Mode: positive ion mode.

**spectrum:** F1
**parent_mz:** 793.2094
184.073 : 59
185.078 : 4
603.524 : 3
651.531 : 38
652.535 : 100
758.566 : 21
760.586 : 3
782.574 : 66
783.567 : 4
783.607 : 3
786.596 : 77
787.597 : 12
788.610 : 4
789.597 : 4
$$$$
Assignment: No annotation. Observed at 421 s.

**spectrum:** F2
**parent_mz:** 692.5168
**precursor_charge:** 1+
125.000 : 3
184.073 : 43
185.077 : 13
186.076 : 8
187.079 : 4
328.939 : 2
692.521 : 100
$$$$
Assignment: Lipid: PC 29:0 (C37H74NO8P, [M+H]+). Only the total of carbons and double bonds is known. Observed at 339 s.
Fragment ions: 692.521 C37H75NO8P+ (precursor) | 184.073 C5H15NO4P+ | 125.000 C2H6O4P+

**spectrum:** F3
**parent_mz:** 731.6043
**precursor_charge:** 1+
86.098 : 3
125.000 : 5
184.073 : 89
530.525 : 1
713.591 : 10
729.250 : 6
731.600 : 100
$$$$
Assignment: Fragments are those of a sphingomyelin. Mass fits SM 36:1;O2, C41H83N2O6P, as [M+H]+. Sum composition; the individual chains are not resolved. Observed at 397 s.
Fragment ions: 731.600 C41H84N2O6P+ (precursor) | 184.073 C5H15NO4P+ | 125.000 C2H6O4P+

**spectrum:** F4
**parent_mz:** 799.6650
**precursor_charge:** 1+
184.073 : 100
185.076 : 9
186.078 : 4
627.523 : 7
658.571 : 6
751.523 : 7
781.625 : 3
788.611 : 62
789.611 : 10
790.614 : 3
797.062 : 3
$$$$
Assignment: SM 41:2;O2, C46H91N2O6P, [M+H]+; sphingomyelin by its class-specific fragments. Observed at 448 s.
Fragment ions: 627.523 C36H72N2O4P+ | 184.073 C5H15NO4P+

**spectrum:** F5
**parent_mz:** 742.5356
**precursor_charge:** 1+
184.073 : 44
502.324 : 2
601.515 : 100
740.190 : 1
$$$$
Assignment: The ion is C41H77NO8P+. Class: Glycerophospholipids. (p = 0.98). Observed at 398 s.
Fragment ions: 184.073 C5H15NO4P+

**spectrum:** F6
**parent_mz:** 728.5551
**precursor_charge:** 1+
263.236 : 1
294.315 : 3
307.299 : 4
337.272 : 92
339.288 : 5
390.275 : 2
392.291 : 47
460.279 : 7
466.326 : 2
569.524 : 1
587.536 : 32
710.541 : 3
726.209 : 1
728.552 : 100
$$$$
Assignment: Lipid PE O-36:3 (C41H78NO7P, [M+H]+), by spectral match. Sum composition; the individual chains are not resolved. Observed at 443 s.
Fragment ions: 728.552 C41H79NO7P+ (precursor) | 392.291 C20H43NO4P+ | 339.288 C21H39O3+ | 337.272 C21H37O3+ | 294.315 C20H40N+ | 263.236 C18H31O+

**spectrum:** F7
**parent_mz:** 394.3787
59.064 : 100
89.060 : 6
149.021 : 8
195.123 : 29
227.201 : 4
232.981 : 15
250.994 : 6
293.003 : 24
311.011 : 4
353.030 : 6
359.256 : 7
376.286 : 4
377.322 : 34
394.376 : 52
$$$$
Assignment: Not annotated. Observed at 239 s.

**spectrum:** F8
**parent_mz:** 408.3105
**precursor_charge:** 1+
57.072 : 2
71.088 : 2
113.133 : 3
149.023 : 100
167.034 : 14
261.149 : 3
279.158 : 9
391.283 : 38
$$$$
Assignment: C24H42NO4+; most likely C24H38O4 as [M+NH4]+. No structure assigned. Class: Benzene and substituted derivatives. (p = 0.96). Observed at 251 s.
Fragment ions: 391.283 C24H39O4+ loss of NH3 | 279.158 C16H23O4+ | 167.034 C8H7O4+ | 149.023 C8H5O3+
Candidates for C24H38O4 [M+NH4]+, with the chance of each: 0.43 Bis(2-ethylhexyl) terephthalate, CCCCC(CC)COC(=O)c1ccc(C(=O)OCC(CC)CCCC)cc1 | 0.05 bis(2-ethylhexyl) benzene-1,3-dicarboxylate, CCCCC(CC)COC(=O)c1cccc(C(=O)OCC(CC)CCCC)c1 | 0.52 not listed

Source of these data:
Organism: Homo sapiens
Study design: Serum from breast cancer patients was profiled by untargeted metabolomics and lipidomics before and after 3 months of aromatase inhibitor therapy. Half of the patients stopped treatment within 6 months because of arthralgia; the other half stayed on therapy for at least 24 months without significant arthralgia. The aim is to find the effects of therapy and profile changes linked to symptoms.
This injection: material: serum; method: positive mode; clinical group: no significant arthralgia, stayed on therapy; time: 3 months; treatment: aromatase inhibitor therapy
Data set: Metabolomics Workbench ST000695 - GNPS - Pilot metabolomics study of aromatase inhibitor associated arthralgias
